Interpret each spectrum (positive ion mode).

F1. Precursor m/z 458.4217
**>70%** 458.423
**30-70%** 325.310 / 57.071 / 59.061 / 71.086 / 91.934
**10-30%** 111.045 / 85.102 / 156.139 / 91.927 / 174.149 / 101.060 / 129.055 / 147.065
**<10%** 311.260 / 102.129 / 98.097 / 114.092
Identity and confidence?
The ion is C27H56NO4+. Likely class: Fatty Acyls. RT 7.6 min.
Peak formulas, by exact mass: 57.071 = C4H9+; 71.086 = C5H11+; 85.102 = C6H13+; 98.097 = C6H12N+; 101.060 = C5H9O2+; 102.129 = C6H16N+; 111.045 = C6H7O2+; 114.092 = C6H12NO+; 129.055 = C6H9O3+; 147.065 = C6H11O4+; 156.139 = C9H18NO+; 174.149 = C9H20NO2+; 325.310 = C21H41O2+; 458.423 = C27H56NO4+ precursor
Chance of each structure for C27H55NO4 [M+H]+: CCCCCCCCCCCCCCCCCC(=O)OC(C)CN(CC(C)O)CC(C)O (in silico) (0.12); other (0.88)

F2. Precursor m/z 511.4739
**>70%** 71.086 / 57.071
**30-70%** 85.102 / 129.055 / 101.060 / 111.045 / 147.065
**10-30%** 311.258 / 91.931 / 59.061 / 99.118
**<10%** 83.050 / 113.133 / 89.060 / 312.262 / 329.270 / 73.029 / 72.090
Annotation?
The ion is C32H63O4+. Likely class: Fatty Acyls. RT 7.7 min.
Peak formulas, by exact mass: 57.071 = C4H9+; 71.086 = C5H11+; 73.029 = C3H5O2+; 83.050 = C5H7O+; 85.102 = C6H13+; 99.118 = C7H15+; 101.060 = C5H9O2+; 111.045 = C6H7O2+; 113.133 = C8H17+; 129.055 = C6H9O3+; 147.065 = C6H11O4+; 311.258 = C19H35O3+; 329.270 = C19H37O4+

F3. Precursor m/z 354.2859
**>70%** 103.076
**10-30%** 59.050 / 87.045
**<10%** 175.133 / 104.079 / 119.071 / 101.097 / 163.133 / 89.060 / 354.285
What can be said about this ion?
C17H40NO6+; most likely C17H36O6 as [M+NH4]+. No structure assigned. RT 7.7 min.
Peak formulas, by exact mass: 59.050 = C3H7O+; 87.045 = C4H7O2+; 103.076 = C5H11O2+; 175.133 = C9H19O3+; 354.285 = C17H40NO6+ precursor
Chance of each structure for C17H36O6 [M+NH4]+: CCCCOCCOCCOCOCCOCCOCCCC (0.42); other (0.58)

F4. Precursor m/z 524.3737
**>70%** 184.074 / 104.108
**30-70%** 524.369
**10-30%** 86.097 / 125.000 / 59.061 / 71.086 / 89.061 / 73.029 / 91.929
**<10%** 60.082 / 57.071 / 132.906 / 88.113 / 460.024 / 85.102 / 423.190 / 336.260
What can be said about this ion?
Level 3: LPC 18:0 | C26H54NO7P | [M+H]+. RT 7.7 min.
Peak formulas, by exact mass: 57.071 = C4H9+; 60.082 = C3H10N+; 71.086 = C5H11+; 73.029 = C3H5O2+; 86.097 = C5H12N+; 88.113 = C5H14N+; 104.108 = C5H14NO+; 125.000 = C2H6O4P+; 184.074 = C5H15NO4P+; 524.369 = C26H55NO7P+ precursor

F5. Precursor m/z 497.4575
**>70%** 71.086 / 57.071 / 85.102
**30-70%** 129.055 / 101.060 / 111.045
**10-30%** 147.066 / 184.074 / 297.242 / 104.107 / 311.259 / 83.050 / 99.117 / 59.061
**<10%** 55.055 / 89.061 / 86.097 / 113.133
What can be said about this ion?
The ion is C31H61O4+. Likely class: Fatty Acyls. RT 7.7 min.
Peak formulas, by exact mass: 55.055 = C4H7+; 57.071 = C4H9+; 71.086 = C5H11+; 83.050 = C5H7O+; 85.102 = C6H13+; 99.117 = C7H15+; 101.060 = C5H9O2+; 111.045 = C6H7O2+; 129.055 = C6H9O3+; 147.066 = C6H11O4+; 297.242 = C18H33O3+; 311.259 = C19H35O3+

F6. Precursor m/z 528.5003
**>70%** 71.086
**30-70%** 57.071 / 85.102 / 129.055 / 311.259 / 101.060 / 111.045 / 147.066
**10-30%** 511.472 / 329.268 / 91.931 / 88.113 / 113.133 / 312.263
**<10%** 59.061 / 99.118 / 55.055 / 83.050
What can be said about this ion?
The ion is C32H66NO4+. Likely class: Fatty Acyls. RT 7.7 min.
Peak formulas, by exact mass: 55.055 = C4H7+; 57.071 = C4H9+; 71.086 = C5H11+; 85.102 = C6H13+; 99.118 = C7H15+; 101.060 = C5H9O2+; 111.045 = C6H7O2+; 113.133 = C8H17+; 129.055 = C6H9O3+; 147.066 = C6H11O4+; 329.268 = C19H37O4+; 511.472 = C32H63O4+ (NH3 lost)

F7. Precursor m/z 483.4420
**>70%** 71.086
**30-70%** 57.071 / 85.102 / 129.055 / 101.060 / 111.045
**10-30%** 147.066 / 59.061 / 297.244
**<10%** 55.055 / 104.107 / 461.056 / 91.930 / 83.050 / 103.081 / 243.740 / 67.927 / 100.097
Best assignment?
C30H59O4+; most likely C30H58O4 as [M+H]+. No structure assigned. Likely class: Fatty Acyls. RT 7.7 min.
Peak formulas, by exact mass: 55.055 = C4H7+; 57.071 = C4H9+; 71.086 = C5H11+; 83.050 = C5H7O+; 85.102 = C6H13+; 101.060 = C5H9O2+; 111.045 = C6H7O2+; 129.055 = C6H9O3+; 147.066 = C6H11O4+; 297.244 = C18H33O3+
Chance of each structure for C30H58O4 [M+H]+: bis(10-methylundecyl) hexanedioate, CC(C)CCCCCCCCCOC(=O)CCCCC(=O)OCCCCCCCCCC(C)C (0.24); didodecyl hexanedioate, CCCCCCCCCCCCOC(=O)CCCCC(=O)OCCCCCCCCCCCC (0.09); bis(2-ethyldecyl) hexanedioate, CCCCCCCCC(CC)COC(=O)CCCCC(=O)OCC(CC)CCCCCCCC (0.05); bis(2-butyloctyl) hexanedioate, CCCCCCC(CCCC)COC(=O)CCCCC(=O)OCC(CCCC)CCCCCC (0.04); other (0.58)

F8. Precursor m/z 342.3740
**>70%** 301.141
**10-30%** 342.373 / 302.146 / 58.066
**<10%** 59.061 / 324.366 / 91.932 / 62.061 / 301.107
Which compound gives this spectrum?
Unassigned. RT 7.8 min.

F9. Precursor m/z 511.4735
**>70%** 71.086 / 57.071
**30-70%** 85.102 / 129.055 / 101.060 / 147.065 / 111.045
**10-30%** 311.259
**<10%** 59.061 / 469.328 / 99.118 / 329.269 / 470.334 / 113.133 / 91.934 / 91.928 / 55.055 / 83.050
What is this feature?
The ion is C32H63O4+. Likely class: Fatty Acyls. RT 7.8 min.
Peak formulas, by exact mass: 55.055 = C4H7+; 57.071 = C4H9+; 71.086 = C5H11+; 85.102 = C6H13+; 99.118 = C7H15+; 101.060 = C5H9O2+; 111.045 = C6H7O2+; 113.133 = C8H17+; 129.055 = C6H9O3+; 147.065 = C6H11O4+; 311.259 = C19H35O3+; 329.269 = C19H37O4+

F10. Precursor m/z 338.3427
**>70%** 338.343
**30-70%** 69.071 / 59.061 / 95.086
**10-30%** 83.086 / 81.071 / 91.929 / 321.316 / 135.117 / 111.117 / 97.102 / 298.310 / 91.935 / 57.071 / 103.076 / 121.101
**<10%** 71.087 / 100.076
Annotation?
C22H44NO+; most likely C22H43NO as [M+H]+. No structure assigned. RT 7.8 min.
Peak formulas, by exact mass: 57.071 = C4H9+; 69.071 = C5H9+; 71.087 = C5H11+; 81.071 = C6H9+; 83.086 = C6H11+; 95.086 = C7H11+; 97.102 = C7H13+; 100.076 = C5H10NO+; 111.117 = C8H15+; 121.101 = C9H13+; 135.117 = C10H15+; 298.310 = C19H40NO+ (C3H4 lost); 321.316 = C22H41O+ (NH3 lost); 338.343 = C22H44NO+ precursor

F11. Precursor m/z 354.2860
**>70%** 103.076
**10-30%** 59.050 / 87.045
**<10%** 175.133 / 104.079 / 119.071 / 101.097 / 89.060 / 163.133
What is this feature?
C17H40NO6+; most likely C17H36O6 as [M+NH4]+. No structure assigned. Likely class: Organooxygen compounds. RT 7.8 min.
Peak formulas, by exact mass: 59.050 = C3H7O+; 87.045 = C4H7O2+; 103.076 = C5H11O2+; 175.133 = C9H19O3+
Chance of each structure for C17H36O6 [M+NH4]+: CCCCOCCOCCOCOCCOCCOCCCC (0.42); other (0.58)

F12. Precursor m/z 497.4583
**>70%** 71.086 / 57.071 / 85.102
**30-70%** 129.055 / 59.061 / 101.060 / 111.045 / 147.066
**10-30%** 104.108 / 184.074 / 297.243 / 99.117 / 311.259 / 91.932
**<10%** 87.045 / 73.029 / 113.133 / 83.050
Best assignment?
The ion is C31H61O4+. Likely class: Fatty Acyls. RT 7.9 min.
Peak formulas, by exact mass: 57.071 = C4H9+; 71.086 = C5H11+; 73.029 = C3H5O2+; 83.050 = C5H7O+; 85.102 = C6H13+; 87.045 = C4H7O2+; 99.117 = C7H15+; 101.060 = C5H9O2+; 111.045 = C6H7O2+; 113.133 = C8H17+; 129.055 = C6H9O3+; 147.066 = C6H11O4+; 297.243 = C18H33O3+; 311.259 = C19H35O3+

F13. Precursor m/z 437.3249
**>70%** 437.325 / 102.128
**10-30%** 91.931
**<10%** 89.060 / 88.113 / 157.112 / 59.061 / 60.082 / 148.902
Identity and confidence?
Not annotated. RT 7.9 min.

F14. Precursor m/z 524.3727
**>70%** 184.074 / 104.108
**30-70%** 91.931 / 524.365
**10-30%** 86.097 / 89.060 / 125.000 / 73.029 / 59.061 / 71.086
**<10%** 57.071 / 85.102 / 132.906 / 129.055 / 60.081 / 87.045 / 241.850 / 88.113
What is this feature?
Lipid: LPC 18:0 (C26H54NO7P, [M+H]+). RT 7.9 min.
Peak formulas, by exact mass: 57.071 = C4H9+; 60.081 = C3H10N+; 71.086 = C5H11+; 73.029 = C3H5O2+; 85.102 = C6H13+; 86.097 = C5H12N+; 87.045 = C4H7O2+; 104.108 = C5H14NO+; 125.000 = C2H6O4P+; 129.055 = C6H9O3+; 184.074 = C5H15NO4P+

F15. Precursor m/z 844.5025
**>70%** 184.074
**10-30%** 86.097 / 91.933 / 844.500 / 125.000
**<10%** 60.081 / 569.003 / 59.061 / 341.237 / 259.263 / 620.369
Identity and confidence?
Unassigned. RT 7.9 min.

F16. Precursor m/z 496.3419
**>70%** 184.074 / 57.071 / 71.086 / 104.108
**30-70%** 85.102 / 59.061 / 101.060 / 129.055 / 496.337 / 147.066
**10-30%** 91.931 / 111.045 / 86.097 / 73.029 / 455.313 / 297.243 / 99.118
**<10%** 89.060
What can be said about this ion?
lysophosphatidylcholine; LPC 16:0; C24H50NO7P; [M+H]+. RT 7.9 min.
Peak formulas, by exact mass: 57.071 = C4H9+; 71.086 = C5H11+; 73.029 = C3H5O2+; 85.102 = C6H13+; 86.097 = C5H12N+; 99.118 = C7H15+; 101.060 = C5H9O2+; 104.108 = C5H14NO+; 111.045 = C6H7O2+; 129.055 = C6H9O3+; 147.066 = C6H11O4+; 184.074 = C5H15NO4P+; 297.243 = C18H33O3+; 455.313 = C22H48O7P+ (C2H3N lost)

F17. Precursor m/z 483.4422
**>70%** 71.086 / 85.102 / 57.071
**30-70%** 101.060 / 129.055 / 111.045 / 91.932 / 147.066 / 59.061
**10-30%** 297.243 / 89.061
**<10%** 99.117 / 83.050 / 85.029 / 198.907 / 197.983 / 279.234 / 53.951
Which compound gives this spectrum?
C30H59O4+; most likely C30H58O4 as [M+H]+. No structure assigned. Likely class: Fatty Acyls. RT 7.9 min.
Peak formulas, by exact mass: 57.071 = C4H9+; 71.086 = C5H11+; 83.050 = C5H7O+; 85.029 = C4H5O2+; 85.102 = C6H13+; 99.117 = C7H15+; 101.060 = C5H9O2+; 111.045 = C6H7O2+; 129.055 = C6H9O3+; 147.066 = C6H11O4+; 297.243 = C18H33O3+
Chance of each structure for C30H58O4 [M+H]+: bis(10-methylundecyl) hexanedioate, CC(C)CCCCCCCCCOC(=O)CCCCC(=O)OCCCCCCCCCC(C)C (0.24); didodecyl hexanedioate, CCCCCCCCCCCCOC(=O)CCCCC(=O)OCCCCCCCCCCCC (0.09); bis(2-ethyldecyl) hexanedioate, CCCCCCCCC(CC)COC(=O)CCCCC(=O)OCC(CC)CCCCCCCC (0.05); bis(2-butyloctyl) hexanedioate, CCCCCCC(CCCC)COC(=O)CCCCC(=O)OCC(CCCC)CCCCCC (0.04); other (0.58)

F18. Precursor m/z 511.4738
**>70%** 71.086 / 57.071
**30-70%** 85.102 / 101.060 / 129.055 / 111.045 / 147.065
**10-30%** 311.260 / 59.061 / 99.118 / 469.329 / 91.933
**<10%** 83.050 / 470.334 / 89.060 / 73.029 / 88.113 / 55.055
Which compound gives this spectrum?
The ion is C32H63O4+. Likely class: Fatty Acyls. RT 8.0 min.
Peak formulas, by exact mass: 55.055 = C4H7+; 57.071 = C4H9+; 71.086 = C5H11+; 73.029 = C3H5O2+; 83.050 = C5H7O+; 85.102 = C6H13+; 99.118 = C7H15+; 101.060 = C5H9O2+; 111.045 = C6H7O2+; 129.055 = C6H9O3+; 147.065 = C6H11O4+; 311.260 = C19H35O3+

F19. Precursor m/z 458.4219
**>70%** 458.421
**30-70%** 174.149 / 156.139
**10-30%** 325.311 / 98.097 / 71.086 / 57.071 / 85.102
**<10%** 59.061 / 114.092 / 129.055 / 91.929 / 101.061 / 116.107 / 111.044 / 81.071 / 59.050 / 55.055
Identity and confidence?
The ion is C27H56NO4+. RT 8.0 min.
Peak formulas, by exact mass: 55.055 = C4H7+; 57.071 = C4H9+; 59.050 = C3H7O+; 71.086 = C5H11+; 81.071 = C6H9+; 85.102 = C6H13+; 98.097 = C6H12N+; 101.061 = C5H9O2+; 111.044 = C6H7O2+; 114.092 = C6H12NO+; 116.107 = C6H14NO+; 129.055 = C6H9O3+; 156.139 = C9H18NO+; 174.149 = C9H20NO2+; 325.311 = C21H41O2+; 458.421 = C27H56NO4+ precursor
Chance of each structure for C27H55NO4 [M+H]+: CCCCCCCCCCCCCCCCCC(=O)OC(C)CN(CC(C)O)CC(C)O (in silico) (0.12); other (0.88)

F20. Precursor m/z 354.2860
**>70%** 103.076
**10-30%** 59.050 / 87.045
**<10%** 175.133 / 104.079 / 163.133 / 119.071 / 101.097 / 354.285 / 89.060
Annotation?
C17H40NO6+; most likely C17H36O6 as [M+NH4]+. No structure assigned. RT 8.0 min.
Peak formulas, by exact mass: 59.050 = C3H7O+; 87.045 = C4H7O2+; 103.076 = C5H11O2+; 175.133 = C9H19O3+; 354.285 = C17H40NO6+ precursor
Chance of each structure for C17H36O6 [M+NH4]+: CCCCOCCOCCOCOCCOCCOCCCC (0.42); other (0.58)

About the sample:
Species: Homo sapiens
Mass spectrometer: Q-Exactive
Preparation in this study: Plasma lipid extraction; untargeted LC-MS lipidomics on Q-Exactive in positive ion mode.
Method: positive mode LC-MS, Q-Exactive
Material: plasma
Clinical group: normal control
Title: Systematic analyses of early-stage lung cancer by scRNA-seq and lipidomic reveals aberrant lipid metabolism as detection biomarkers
